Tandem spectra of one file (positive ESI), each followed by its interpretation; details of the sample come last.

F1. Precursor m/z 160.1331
55.055:9[C4H7+] 58.065:1 59.050:1 60.081:33[C3H10N+] 72.081:1 72.937:2 83.049:4[C5H7O+ loss of C3H11NO] 84.044:2[C4H6NO+ loss of C4H12O] 85.028:2[C4H5O2+ loss of C4H13N] 98.060:2[C5H8NO+ loss of C3H10O] 100.076:1 101.060:39[C5H9O2+ loss of C3H9N] 102.055:2[C4H8NO2+ loss of C4H10] 102.063:2 102.091:2[C5H12NO+ loss of C3H6O] 103.039:7 113.964:9 116.071:2[C5H10NO2+ loss of C3H8] 131.974:2 142.086:1 144.066:2 160.133:100[precursor]
Interpretation: Composition C8H18NO2+; not identified further. Confidence 1.00. Retention 17 s.

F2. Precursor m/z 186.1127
70.065:8[C4H8N+] 82.065:9[C5H8N+] 114.055:2 115.050:4 116.071:31[C5H10NO2+ loss of C4H6O] 128.071:100[C6H10NO2+ loss of C3H6O] 129.074:7 140.107:5[C8H14NO+ loss of CH2O2] 142.086:2 186.113:16[precursor]
Interpretation: C9H16NO3+; most likely C9H15NO3 as [M+H]+. No structure assigned. Class: Carboxylic acids and derivatives. Confidence 0.96. Retention 18 s.

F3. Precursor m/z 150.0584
56.050:94[C3H6N+ loss of C2H6O2S] 57.053:4 61.011:30[C2H5S+ loss of C3H7NO2] 68.982:3 74.060:7[C3H8NO+ loss of C2H4OS] 82.014:6 86.060:8 86.993:4 87.026:9[C4H7S+ loss of CH5NO2] 100.024:20 102.055:29[C4H8NO2+ loss of CH4S] 104.053:100[C4H10NS+ loss of CH2O2] 105.003:8 105.056:5 110.009:10 128.019:49 129.020:3 133.032:80[C5H9O2S+ loss of NH3] 134.035:6 134.060:5 146.030:4 150.059:11[precursor]
Interpretation: [M+H]+ of C5H11NO2S. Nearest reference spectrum Methionine, CSCCC(N)C(=O)O; the fit is partial, so an isomer is as likely. Compound class: Organic acids and derivatives / Carboxylic acids and derivatives. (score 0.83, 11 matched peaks). Retention 19 s.

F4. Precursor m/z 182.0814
72.937:5 90.948:2 91.054:6[C7H7+ benzyl/tropylium] 95.049:3 113.964:42 119.049:21[C8H7O+ loss of CH5NO2] 120.053:2 123.044:36[C7H7O2+ loss of C2H5NO] 124.048:3 131.974:11 136.076:100[C8H10NO+ tyrosine immonium] 137.046:10 137.079:9 141.959:10 147.044:19[C9H7O2+ loss of H2O + NH3] 148.048:2 159.013:3 159.969:6 164.070:2 165.055:42[C9H9O3+ loss of NH3] 166.058:5 182.081:12[precursor]
Interpretation: [M+H]+ of C9H11NO3: Tyrosine, NC(Cc1ccc(O)cc1)C(=O)O. Class: Carboxylic acids and derivatives. Confidence 0.94. Retention 20 s.
Chance of each structure for C9H11NO3 [M+H]+: Tyrosine, NC(Cc1ccc(O)cc1)C(=O)O: 0.94; other: 0.06

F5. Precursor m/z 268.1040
110.071:5[C5H8N3+] 136.062:100[C5H6N5+ protonated adenine] 137.046:37[C5H5N4O+] 137.065:5 268.104:12[precursor]
Interpretation: [M+H]+ of C10H13N5O4: Adenosine, Nc1ncnc2c1ncn2C1OC(CO)C(O)C1O. Class: Purine nucleosides. Confidence 0.92. Retention 20 s.
Chance of each structure for C10H13N5O4 [M+H]+: Adenosine, Nc1ncnc2c1ncn2C1OC(CO)C(O)C1O: 0.92; other: 0.08

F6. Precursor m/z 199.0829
70.065:2 84.081:3 86.060:4[C4H8NO+] 114.066:7[C4H8N3O+ loss of C3H3NO2] 124.039:2 126.055:2 128.071:14[C6H10NO2+ loss of CHN3O] 131.974:4 140.071:4 142.086:4 154.086:3 155.056:2 156.064:29[C5H8N4O2+•] 171.088:100[C6H11N4O2+ loss of CO] 172.091:6 181.072:3 181.097:5 182.082:3 182.118:4 199.081:3[precursor]
Interpretation: C7H11N4O3+; most likely C7H10N4O3 as [M+H]+. No structure assigned. Confidence 0.96. Retention 21 s.

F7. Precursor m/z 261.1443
60.081:4 69.070:2[C5H9+] 84.044:3[C4H6NO+] 84.081:5[C5H10N+] 85.028:38[C4H5O2+] 86.096:100[C5H12N+] 87.100:5 102.055:2[C4H8NO2+] 112.076:3 128.071:6 130.050:6[C5H8NO3+] 145.050:9 148.061:19[C5H10NO4+] 164.920:3 261.144:9[precursor]
Interpretation: [M+H]+ of C11H20N2O5. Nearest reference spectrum Leu-Glu, O=C(NC(CCC(=O)O)C(=O)O)C(N)CC(C)C; the fit is partial, so an isomer is as likely. Class: Organic acids and derivatives / Carboxylic acids and derivatives. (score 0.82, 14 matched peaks). Retention 22 s.

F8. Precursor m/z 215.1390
70.065:100[C4H8N+] 71.069:5 72.081:22[C4H10N+] 84.960:3 86.060:3 91.888:4 109.065:3 112.076:16[C6H10NO+] 116.071:42[C5H10NO2+ loss of C5H9NO] 117.074:4 123.044:3 128.071:13[C6H10NO2+ loss of C4H9NO] 138.055:3 139.039:3 152.071:6[C8H10NO2+ loss of C2H9NO] 153.055:4 157.049:3 170.081:5[C8H12NO3+ loss of C2H7N] 192.978:4 198.077:7 198.113:3 215.139:27[precursor]
Interpretation: C10H19N2O3+; most likely C10H18N2O3 as [M+H]+. No structure assigned. Class: Carboxylic acids and derivatives. Confidence 0.92. Retention 23 s.
Chance of each structure for C10H18N2O3 [M+H]+: H-Pro-Val-OH, CC(C)C(NC(=O)C1CCCN1)C(=O)O: 0.15; other: 0.85

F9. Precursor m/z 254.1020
72.081:6[C4H10N+] 83.049:7[C5H7O+] 87.044:10[C4H7O2+] 120.081:7[C8H10N+] 122.097:6[C8H12N+] 128.126:5 132.970:7 135.961:5 174.091:52[C11H12NO+ loss of CH4O4] 175.095:9 176.070:6[C10H10NO2+ loss of C2H6O3] 190.086:7[C11H12NO2+ loss of CH2O2 + H2O] 194.081:6[C10H12NO3+ loss of C2H4O2] 208.097:16[C11H14NO3+ loss of CH2O2] 213.922:8 218.081:21[C12H12NO3+ loss of 2 H2O] 219.149:11 232.922:5 236.092:81[C12H14NO4+ loss of H2O] 237.113:6 243.130:7 254.102:100[precursor]
Interpretation: Composition C12H16NO5+; not identified further. Confidence 0.98. Retention 30 s.
Chance of each structure for C12H15NO5 [M+H]+: O=C(O)CCCN1C(=O)C2C3CCC(O3)C2C1=O: 0.11; other: 0.89

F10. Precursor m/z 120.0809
58.066:1 60.045:1 60.077:1 61.040:4 78.997:1 79.054:1 84.960:1 91.054:2[C7H7+ loss of CH3N] 93.070:8[C7H9+ loss of HCN] 95.049:1 97.007:2 102.013:1 103.054:20[C8H7+ loss of NH3] 104.058:2 118.065:1 120.081:100[precursor]
Interpretation: Composition C8H10N+; not identified further. Confidence 1.00. Retention 31 s.

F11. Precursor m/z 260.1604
83.061:34[C4H7N2+] 84.044:35[C4H6NO+] 86.096:54[C5H12N+] 91.888:8 128.071:36[C6H10NO2+] 129.066:23[C5H9N2O2+] 132.102:22[C6H14NO2+] 137.060:9[C8H9O2+] 143.118:15[C7H15N2O+] 196.145:14[C10H18N3O+ loss of CH2O2 + H2O] 197.129:61[C10H17N2O2+ loss of CH5NO2] 198.076:7 198.132:11 207.102:8 225.076:8 237.908:9 242.150:100[C11H20N3O3+ loss of H2O] 242.175:8 243.134:34[C11H19N2O4+ loss of NH3] 243.153:10 255.980:9 260.161:8[precursor]
Interpretation: C11H22N3O4+; most likely C11H21N3O4 as [M+H]+. No structure assigned. Class: Carboxylic acids and derivatives. Confidence 0.95. Retention 32 s.
Chance of each structure for C11H21N3O4 [M+H]+: Gln-Ile, CCC(C)C(NC(=O)C(N)CCC(N)=O)C(=O)O: 0.10; Gln-Leu, CC(C)CC(NC(=O)C(N)CCC(N)=O)C(=O)O: 0.06; other: 0.84

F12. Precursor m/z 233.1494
56.050:6[C3H6N+] 74.060:100[C3H8NO+] 86.096:26[C5H12N+] 99.044:4[C5H7O2+] 101.071:6[C4H9N2O+] 111.968:6 113.060:4[C6H9O2+] 113.964:63 130.979:8 131.974:14 132.102:35[C6H14NO2+] 148.990:7 170.914:4 171.102:7[C9H15O3+ loss of CH6N2O] 187.144:18[C9H19N2O2+ loss of CH2O2] 188.925:9 193.930:39 199.097:6 207.032:7 211.931:8 211.941:18 233.149:17[precursor]
Interpretation: C10H21N2O4+; most likely C10H20N2O4 as [M+H]+. No structure assigned. Class: Carboxylic acids and derivatives. Confidence 0.96. Retention 33 s.

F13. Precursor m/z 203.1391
86.096:100[C5H12N+] 88.039:25[C3H6NO2+] 95.085:10[C7H11+] 97.065:7[C6H9O+] 99.044:7[C5H7O2+] 100.024:11 100.076:11[C5H10NO+] 109.065:17[C7H9O+ loss of C2H10N2O2] 123.081:14[C8H11O+ loss of CH8N2O2] 128.951:10 132.102:91[C6H14NO2+ loss of C3H5NO] 140.107:16[C8H14NO+ loss of CH5NO2] 141.055:19 144.102:9[C7H14NO2+ loss of C2H5NO] 157.133:31[C8H17N2O+ loss of CH2O2] 158.117:16[C8H16NO2+ loss of CH3NO] 163.940:10 169.086:10 179.982:7 179.990:8 186.113:16[C9H16NO3+ loss of NH3] 187.060:9
Interpretation: C9H19N2O3+; most likely C9H18N2O3 as [M+H]+. No structure assigned. Class: Carboxylic acids and derivatives. Confidence 0.83. Retention 33 s.
Chance of each structure for C9H18N2O3 [M+H]+: Ala-Ile, CCC(C)C(NC(=O)C(C)N)C(=O)O: 0.22; Ala-Leu, CC(C)CC(NC(=O)C(C)N)C(=O)O: 0.10; other: 0.68

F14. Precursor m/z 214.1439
70.065:4[C4H8N+] 72.081:19[C4H10N+] 82.065:8[C5H8N+] 88.076:5[C4H10NO+] 95.049:7[C6H7O+] 109.065:5[C7H9O+] 116.071:32[C5H10NO2+ loss of C6H10O] 125.096:3 128.071:100[C6H10NO2+ loss of C5H10O] 129.074:6 131.930:2 137.096:2 151.112:3 155.070:3 168.138:5[C10H18NO+ loss of CH2O2] 170.080:4 179.070:5 179.107:2 185.104:5 192.977:3 196.097:3 214.144:10[precursor]
Interpretation: C11H20NO3+; most likely C11H19NO3 as [M+H]+. No structure assigned. Confidence 0.93. Retention 37 s.

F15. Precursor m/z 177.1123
55.935:10 81.070:9[C6H9+ loss of C2H8O4] 88.022:5 88.968:10 90.947:5 95.085:7[C7H11+ loss of CH6O4] 97.065:100[C6H9O+ loss of C2H8O3] 98.068:7 107.950:5 123.080:8[C8H11O+ loss of 3 H2O] 125.961:7 128.951:43 131.975:16 135.946:16 136.931:4 141.091:74[C8H13O2+ loss of 2 H2O] 142.095:6 146.961:17 149.985:7 154.942:11 158.961:6 172.952:14
Interpretation: C8H17O4+; most likely C8H16O4 as [M+H]+. No structure assigned. Confidence 0.97. Retention 42 s.
Chance of each structure for C8H16O4 [M+H]+: CC(O)C1(O)CCC(O)OC1C (in silico): 0.06; 2,4,6-trimethyloxane-3,4,5-triol, CC1OC(C)C(O)C(C)(O)C1O: 0.05; 2,3,5,6-tetramethyl-1,4-dioxane-2,5-diol, CC1OC(C)(O)C(C)OC1(C)O: 0.05; other: 0.84

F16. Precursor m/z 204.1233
81.070:38[C6H9+] 85.065:5[C5H9O+] 90.948:6 90.977:8 95.086:7[C7H11+] 97.065:6[C6H9O+] 99.080:12[C6H11O+] 109.065:42[C7H9O+ loss of C2H9NO3] 110.069:6 111.044:6[C6H7O2+ loss of C3H11NO2] 123.081:31[C8H11O+ loss of CH7NO3] 127.075:25[C7H11O2+ loss of C2H7NO2] 128.951:12 141.091:100[C8H13O2+ loss of CH5NO2] 142.095:11 151.075:12[C9H11O2+ loss of 2 H2O + NH3] 163.940:16 169.086:80[C9H13O3+ loss of H2O + NH3] 170.090:8 187.097:25[C9H15O4+ loss of NH3] 193.880:6 201.816:6
Interpretation: C9H18NO4+; most likely C9H14O4 as [M+NH4]+. No structure assigned. Confidence 0.97. Retention 49 s.

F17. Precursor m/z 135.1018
54.076:5 55.935:13 59.050:100[C3H7O+ loss of C3H8O2] 61.029:6[C2H5O2+ loss of C4H10O] 73.065:74[C4H9O+ loss of C2H6O2] 79.055:7 89.060:14[C4H9O2+ loss of C2H6O] 90.948:8 91.054:36 97.008:19 111.939:6
Interpretation: C6H15O3+; most likely C6H14O3 as [M+H]+. No structure assigned. Class: Organooxygen compounds. Confidence 0.95. Retention 50 s.
Chance of each structure for C6H14O3 [M+H]+: Diglyme, COCCOCCOC: 0.30; poly(propylene glycol) macromolecule, CC(O)COC(C)CO: 0.04; other: 0.66

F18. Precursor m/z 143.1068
55.055:15[C4H7+ loss of C4H8O2] 57.070:13[C4H9+ loss of C4H6O2] 67.055:5[C5H7+ loss of C3H8O2] 69.034:10[C4H5O+ loss of C4H10O] 71.049:100[C4H7O+ loss of C4H8O] 72.053:4 73.065:14[C4H9O+ loss of C4H6O] 81.070:6[C6H9+ loss of C2H6O2] 83.049:10[C5H7O+ loss of C3H8O] 83.086:12[C6H11+ loss of C2H4O2] 84.960:56 85.065:58[C5H9O+ loss of C3H6O] 97.101:25[C7H13+ loss of CH2O2] 100.112:6 102.970:9 107.086:62[C8H11+ loss of 2 H2O] 108.089:6 120.024:18 122.019:8 125.096:41[C8H13O+ loss of H2O] 126.100:4 143.107:17[precursor]
Interpretation: C8H15O2+; most likely C8H14O2 as [M+H]+. No structure assigned. Confidence 0.88. Retention 53 s.

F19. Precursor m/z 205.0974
102.055:3 118.065:9[C8H8N+ loss of C3H5NO2] 132.081:5[C9H10N+ loss of C2H3NO2] 144.081:13[C10H10N+ loss of CH3NO2] 146.060:90[C9H8NO+ loss of C2H5NO] 147.063:10 159.092:9[C10H11N2+ loss of CH2O2] 170.060:5[C11H8NO+ loss of H2O + NH3] 188.071:100[C11H10NO2+ loss of NH3] 189.074:13
Interpretation: Tryptophan, C11H12N2O2, [M+H]+, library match (level 2). SMILES NC(Cc1c[nH]c2ccccc12)C(=O)O Could also be O=C(O)CNCc1c[nH]c2ccccc12. Belongs to Indoles and derivatives. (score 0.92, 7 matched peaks). Retention 59 s.

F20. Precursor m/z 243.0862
61.029:10[C2H5O2+] 85.028:13[C4H5O2+] 91.890:6 109.065:8[C7H9O+] 127.153:6 133.029:11[C8H5O2+] 137.060:10[C8H9O2+] 140.047:56[C7H8O3+•] 145.813:5 155.070:100[C8H11O3+ loss of C3H4O3] 165.055:19[C9H9O3+ loss of C2H6O3] 179.070:10[C10H11O3+ loss of CH2O2 + H2O] 180.042:10 181.050:60[C9H9O4+ loss of C2H6O2] 193.050:24[C10H9O4+ loss of CH6O2] 197.081:9[C10H13O4+ loss of CH2O2] 207.065:23[C11H11O4+ loss of 2 H2O] 219.947:7 225.076:21[C11H13O5+ loss of H2O] 227.090:9 235.295:6 243.086:17[precursor]
Interpretation: C11H15O6+; most likely C11H14O6 as [M+H]+. No structure assigned. Class: Organooxygen compounds. Confidence 0.96. Retention 76 s.
Chance of each structure for C11H14O6 [M+H]+: 2,3-dihydroxy-1-(4-hydroxy-3,5-dimethoxyphenyl)propan-1-one, COc1cc(C(=O)C(O)CO)cc(OC)c1O: 0.44; other: 0.56

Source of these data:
Organism: Homo sapiens
MS platform: Q Exactive
Method: positive mode, Q Exactive
Clinical group: schizophrenia
Material: stool
Project: Schizophrenia and aging study
